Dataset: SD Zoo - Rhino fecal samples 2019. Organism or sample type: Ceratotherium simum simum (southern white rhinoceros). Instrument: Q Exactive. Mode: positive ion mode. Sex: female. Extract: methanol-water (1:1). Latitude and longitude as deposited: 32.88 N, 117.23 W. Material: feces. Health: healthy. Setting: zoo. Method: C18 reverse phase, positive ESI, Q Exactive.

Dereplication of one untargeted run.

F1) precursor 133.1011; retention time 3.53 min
79.054 7 C6H7+ (loss of C4H6)
91.054 43 C7H7+ (loss of C3H6)
105.070 95 C8H9+ (loss of C2H4)
106.073 5
125.961 4
133.101 100 precursor
ID: Composition C10H13+; not identified further.

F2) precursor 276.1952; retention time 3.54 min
55.055 7 C4H7+
69.070 2 C5H9+
81.070 2 C6H9+
83.049 4 C5H7O+
83.085 2 C6H11+
91.054 3 C7H7+
93.070 2 C7H9+
95.049 2 C6H7O+
95.086 2 C7H11+
101.060 6 C5H9O2+
105.070 5 C8H9+
107.049 2 C7H7O+
107.086 2 C8H11+
119.086 4 C9H11+
131.085 2 C10H11+
133.101 4 C10H13+
147.116 3 C11H15+
176.143 42 C12H18N+
177.146 3
212.946 2
276.196 100 precursor
ID: Composition C17H26NO2+; not identified further.

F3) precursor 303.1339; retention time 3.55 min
229.134 21 C14H17N2O+ (loss of C2H2O3)
257.128 100 C15H17N2O2+ (loss of CH2O2)
258.134 9
285.123 13 C16H17N2O3+ (loss of H2O)
303.133 13 precursor
ID: C16H19N2O4+; most likely C16H18N2O4 as [M+H]+. No structure assigned.
Structure candidates for C16H18N2O4 [M+H]+, most likely first: C=CC1=C(C)C(=CC2=C(C)C(CCC(=O)O)C(=O)N2)NC1=O: 0.10; CCC1=C(C)C(=O)NC1=CC1=NC(=O)C(CCC(=O)O)=C1C (in silico): 0.07; something else: 0.83

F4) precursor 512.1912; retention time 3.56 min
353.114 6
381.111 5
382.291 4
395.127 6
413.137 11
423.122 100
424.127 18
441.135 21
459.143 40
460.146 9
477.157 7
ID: Not annotated.

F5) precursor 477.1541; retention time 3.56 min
381.113 6 C25H17O4+ (loss of C2H8O4)
395.128 10 C26H19O4+ (loss of CH6O4)
413.137 10 C26H21O5+ (loss of CH2O2 + H2O)
423.123 100 C27H19O5+ (loss of 3 H2O)
424.126 18
441.133 14 C27H21O6+ (loss of 2 H2O)
459.144 15 C27H23O7+ (loss of H2O)
ID: C27H25O8+; most likely C27H24O8 as [M+H]+. No structure assigned.

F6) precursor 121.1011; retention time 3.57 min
53.039 5 C4H5+ (loss of C5H8)
55.055 7 C4H7+ (loss of C5H6)
62.929 4
67.054 5 C5H7+ (loss of C4H6)
78.997 11
79.054 45 C6H7+ (loss of C3H6)
80.952 4
91.054 19 C7H7+ (loss of C2H6)
93.070 98 C7H9+ (loss of C2H4)
95.049 11
97.008 55
99.003 13
103.054 8
104.009 5
105.070 52 C8H9+ (loss of CH4)
116.966 10
119.086 9
121.101 100 precursor
ID: Composition C9H13+; not identified further.

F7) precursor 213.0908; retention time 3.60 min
91.054 48 C7H7+
107.049 6 C7H7O+
119.049 100 C8H7O+ (loss of C6H6O)
167.085 7 C13H11+ (loss of CH2O2)
195.080 7 C14H11O+ (loss of H2O)
213.091 20 precursor
ID: Composition C14H13O2+; not identified further. Likely class: Stilbenes.

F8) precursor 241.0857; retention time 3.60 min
107.049 5 C7H7O+
119.049 30 C8H7O+
147.044 100 C9H7O2+ (loss of C6H6O)
154.123 5
167.085 5 C13H11+ (loss of C2H2O3)
185.048 10
195.081 12 C14H11O+ (loss of CH2O2)
199.075 75 C13H11O2+ (loss of C2H2O)
200.078 5
213.091 34 C14H13O2+ (loss of CO)
222.149 7
223.076 6 C15H11O2+ (loss of H2O)
241.087 96 precursor
ID: C15H13O3+; most likely C15H12O3 as [M+H]+. No structure assigned.
Structure candidates for C15H12O3 [M+H]+, most likely first: 2,3-bis(4-hydroxyphenyl)prop-2-enal, O=CC(=Cc1ccc(O)cc1)c1ccc(O)cc1: 0.06; 3,3-bis(4-hydroxyphenyl)prop-2-enal, O=CC=C(c1ccc(O)cc1)c1ccc(O)cc1: 0.03; 3-(4-hydroxyphenyl)-1H-isochromen-7-ol, Oc1ccc(C2=Cc3ccc(O)cc3CO2)cc1: 0.03; something else: 0.88

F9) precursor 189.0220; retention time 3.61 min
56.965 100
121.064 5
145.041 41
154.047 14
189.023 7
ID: No confident match or formula.

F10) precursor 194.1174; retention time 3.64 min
56.965 5
58.066 20 C3H8N+
84.960 8
107.049 3 C7H7O+ (loss of C4H9NO)
135.044 62 C8H7O2+ (loss of C3H9N)
136.047 3
153.055 3
183.086 3
189.043 7
194.117 100 precursor
ID: Composition C11H16NO2+; not identified further.
Structure candidates for C11H16NO2 [M]+, most likely first: (4-carboxyphenyl)methyl-trimethylazanium, C[N+](C)(C)Cc1ccc(C(=O)O)cc1: 0.30; something else: 0.70

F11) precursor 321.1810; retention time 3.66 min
55.055 8 C4H7+
83.086 26 C6H11+
108.081 53 C7H10N+
126.091 48 C7H12NO+
136.076 16 C8H10NO+
150.091 67 C9H12NO+
168.102 100 C9H14NO2+
169.105 5
178.086 50 C10H12NO2+
196.097 22 C10H14NO3+
233.165 7 C14H21N2O+ (loss of C3H4O3)
261.162 5
275.175 28 C16H23N2O2+ (loss of CH2O2)
293.184 7
303.171 27 C17H23N2O3+ (loss of H2O)
321.177 11
ID: C17H25N2O4+; most likely C17H24N2O4 as [M+H]+. No structure assigned.

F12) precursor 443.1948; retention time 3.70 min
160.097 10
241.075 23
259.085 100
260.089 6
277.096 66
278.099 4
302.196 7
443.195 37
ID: No confident match or formula.

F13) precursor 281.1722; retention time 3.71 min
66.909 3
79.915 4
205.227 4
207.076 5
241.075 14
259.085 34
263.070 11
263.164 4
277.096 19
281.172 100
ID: Not annotated.

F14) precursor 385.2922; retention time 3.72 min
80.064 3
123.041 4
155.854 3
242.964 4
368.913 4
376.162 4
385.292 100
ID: Unknown.

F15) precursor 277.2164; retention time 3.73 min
55.055 8 C4H7+
67.055 19 C5H7+
69.070 10 C5H9+
79.055 17 C6H7+
81.070 21 C6H9+
83.086 11 C6H11+
91.054 9 C7H7+
93.070 56 C7H9+
95.086 33 C7H11+
105.070 12 C8H9+
107.085 38 C8H11+
109.101 14 C8H13+
119.085 11 C9H11+
121.101 38 C9H13+
131.085 6 C10H11+
133.101 12 C10H13+
135.081 8 C9H11O+
135.117 50 C10H15+
147.080 6 C10H11O+
147.117 14 C11H15+
149.132 32 C11H17+
157.800 7
159.116 8
259.204 6
277.216 100 precursor
ID: Composition C18H29O2+; not identified further. Likely class: Fatty Acyls.

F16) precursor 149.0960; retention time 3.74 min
51.006 5
65.039 7 C5H5+ (loss of C5H8O)
67.054 7 C5H7+ (loss of C5H6O)
75.065 6
79.054 17 C6H7+ (loss of C4H6O)
81.070 29 C6H9+ (loss of C4H4O)
91.054 17 C7H7+ (loss of C3H6O)
93.070 51 C7H9+ (loss of C3H4O)
99.003 12
103.054 12 C8H7+ (loss of C2H6O)
105.069 9 C8H9+ (loss of C2H4O)
107.049 18 C7H7O+ (loss of C3H6)
107.085 30 C8H11+ (loss of C2H2O)
121.028 16
121.065 18 C8H9O+ (loss of C2H4)
121.101 22 C9H13+ (loss of CO)
122.019 24
125.961 6
131.049 21
132.003 15
149.096 100 precursor
ID: Composition C10H13O+; not identified further.

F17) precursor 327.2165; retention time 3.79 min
55.055 8 C4H7+
57.034 8
67.055 10 C5H7+
69.070 7 C5H9+
81.070 18 C6H9+
83.086 7 C6H11+
93.070 7 C7H9+
95.049 7 C6H7O+
95.086 10 C7H11+
97.065 5 C6H9O+
97.101 6 C7H13+
105.070 6 C8H9+
107.086 12 C8H11+
109.065 15 C7H9O+
109.101 6 C8H13+
113.060 18 C6H9O2+
119.085 7 C9H11+
121.065 6 C8H9O+
123.080 36 C8H11O+
125.096 10 C8H13O+
131.085 8 C10H11+
133.101 9 C10H13+
135.080 6 C9H11O+
141.091 8 C8H13O2+
145.101 7 C11H13+
147.117 5 C11H15+
149.096 20 C10H13O+
159.117 7 C12H15+
163.112 7 C11H15O+
165.091 6 C10H13O2+
173.132 7 C13H17+
219.138 10
273.185 21 C18H25O2+ (loss of 3 H2O)
274.190 9
291.196 100 C18H27O3+ (loss of 2 H2O)
327.215 13 precursor
ID: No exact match. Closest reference: FA 18:2;O3 ([M+H-H2O]+ 311.2217), shifted by +15.9949 (+O). Ion formula C18H31O5+. Treat the relationship as a lead only.

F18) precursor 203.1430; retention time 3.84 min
56.965 2
67.055 5 C5H7+
79.054 5 C6H7+
81.070 8 C6H9+
83.086 2 C6H11+
85.065 3 C5H9O+
91.054 5 C7H7+
93.070 6 C7H9+
95.085 4 C7H11+
97.065 2 C6H9O+
105.070 5 C8H9+ (loss of C6H10O)
107.050 2 C7H7O+ (loss of C7H12)
107.086 3 C8H11+ (loss of C6H8O)
117.070 6 C9H9+ (loss of C5H10O)
119.085 18 C9H11+ (loss of C5H8O)
121.101 3 C9H13+ (loss of C5H6O)
123.080 2 C8H11O+ (loss of C6H8)
129.070 5 C10H9+ (loss of C4H10O)
131.086 3 C10H11+ (loss of C4H8O)
133.101 4 C10H13+ (loss of C4H6O)
135.081 5 C9H11O+ (loss of C5H8)
143.085 6 C11H11+ (loss of C3H8O)
147.117 6 C11H15+ (loss of C3H4O)
157.101 2 C12H13+ (loss of C2H6O)
159.117 4 C12H15+ (loss of C2H4O)
161.133 2 C12H17+ (loss of C2H2O)
175.148 16 C13H19+ (loss of CO)
176.152 2
183.085 2
185.132 20 C14H17+ (loss of H2O)
203.143 100 precursor
ID: Composition C14H19O+; not identified further.
